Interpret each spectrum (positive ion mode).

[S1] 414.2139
369.1923(160) = C20H25N4O3+ loss of CH3NO, 285.1068(60), 284.1034(965) = C15H14N3O3+, 257.1106(52), 256.1086(1000) = C14H14N3O2+,
228.0850(60), 227.0819(729) = C13H11N2O2+, 211.1326(41) = C12H19O3+, 199.0870(293) = C12H11N2O+, 153.0910(44) = C9H13O2+,
123.0805(49) = C8H11O+, 123.0422(47), 121.1020(42) = C9H13+, 118.0656(42) = C8H8N+, 113.0599(46) = C6H9O2+,
99.0444(58) = C5H7O2+, 86.0967(356) = C5H12N+, 70.0654(60) = C4H8N+
Annotation?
The ion is C21H28N5O4+. Class: Carboxylic acids and derivatives. Estimated probability 0.99. Eluted at 3.7 min.

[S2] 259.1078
259.1070(1000) = C14H15N2O3+ precursor, 242.1170(23), 241.1338(32), 223.1318(23), 214.1223(19),
188.0898(21), 187.0873(458) = C11H11N2O+ loss of C3H4O2, 183.1007(29), 165.0901(26), 137.0966(28),
125.0961(23), 123.1166(25), 123.0802(38) = C8H11O+, 120.0809(19) = C8H10N+, 113.0597(55) = C6H9O2+,
111.0439(50) = C6H7O2+, 109.0648(23) = C7H9O+, 97.0648(21) = C6H9O+, 87.0440(20) = C4H7O2+, 69.0340(117) = C4H5O+
Annotation?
The ion is C14H15N2O3+. Estimated probability 0.96. Eluted at 3.8 min.

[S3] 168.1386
153.0917(229), 127.9050(86), 125.0966(528) = C8H13O+ loss of C2H5N, 124.0840(141), 123.0805(107) = C8H11O+ loss of C2H7N,
113.0600(199), 111.0807(1000) = C7H11O+ loss of C3H7N, 111.0444(164), 110.0684(308), 109.1015(107) = C8H13+ loss of C2H5NO,
109.0650(250) = C7H9O+ loss of C3H9N, 107.0857(229) = C8H11+ loss of C2H7NO, 100.1123(731) = C6H14N+ loss of C4H4O, 100.0759(323) = C5H10NO+ loss of C5H8, 97.0648(141) = C6H9O+ loss of C4H9N,
93.0701(322) = C7H9+ loss of C3H9NO, 89.0713(97), 88.9528(306), 86.0967(213) = C5H12N+ loss of C5H6O, 83.0858(246) = C6H11+ loss of C4H7NO,
82.0733(88), 81.0703(117) = C6H9+ loss of C4H9NO, 72.0811(195) = C4H10N+ loss of C6H8O, 71.0860(87) = C5H11+ loss of C5H7NO, 70.0654(77) = C4H8N+ loss of C6H10O,
69.0703(228) = C5H9+ loss of C5H9NO, 57.0704(167) = C4H9+, 55.0547(218) = C4H7+
Annotation?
The ion is C10H18NO+. Estimated probability 1.00. Eluted at 3.8 min.

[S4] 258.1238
258.1246(661) = C14H16N3O2+ precursor, 213.1028(189) = C13H13N2O+ loss of CH3NO, 188.0910(75), 187.0871(1000) = C11H11N2O+ loss of C3H5NO, 123.0806(86) = C8H11O+,
113.0601(56) = C6H9O2+
What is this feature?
Likely formula C14H15N3O2 ([M+H]+, ion C14H16N3O2+). Estimated probability 0.74. Eluted at 3.4 min.

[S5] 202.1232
202.1229(1000) = C13H16NO+ precursor, 198.7748(15), 184.2066(37), 174.1280(48) = C12H16N+ loss of CO, 167.1433(56),
160.0752(19) = C10H10NO+ loss of C3H6, 149.1323(36), 145.1017(35) = C11H13+ loss of C2H3NO, 128.1431(24), 124.0763(105) = C7H10NO+ loss of C6H6,
123.1172(64), 110.0605(26) = C6H8NO+ loss of C7H8, 105.0702(73) = C8H9+ loss of C5H7NO, 98.0602(18) = C5H8NO+, 96.9024(13),
91.0543(76) = C7H7+, 83.0860(18) = C6H11+, 70.0810(14), 70.0654(23) = C4H8N+, 62.0605(25) = C2H8NO+,
57.0702(13) = C4H9+
What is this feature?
The ion is C13H16NO+. Estimated probability 0.96. Eluted at 3.9 min.

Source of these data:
Organism or sample type: Homo sapiens
Instrument: Q Exactive
Preparation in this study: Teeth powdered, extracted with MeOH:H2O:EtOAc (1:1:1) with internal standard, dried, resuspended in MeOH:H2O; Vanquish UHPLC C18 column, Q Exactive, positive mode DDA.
Treatment: hydrogen peroxide bleaching
Material: tooth crown (enamel and dentin)
Method: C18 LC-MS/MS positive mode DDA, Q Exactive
Dataset: phase 3 300 human teeth samples
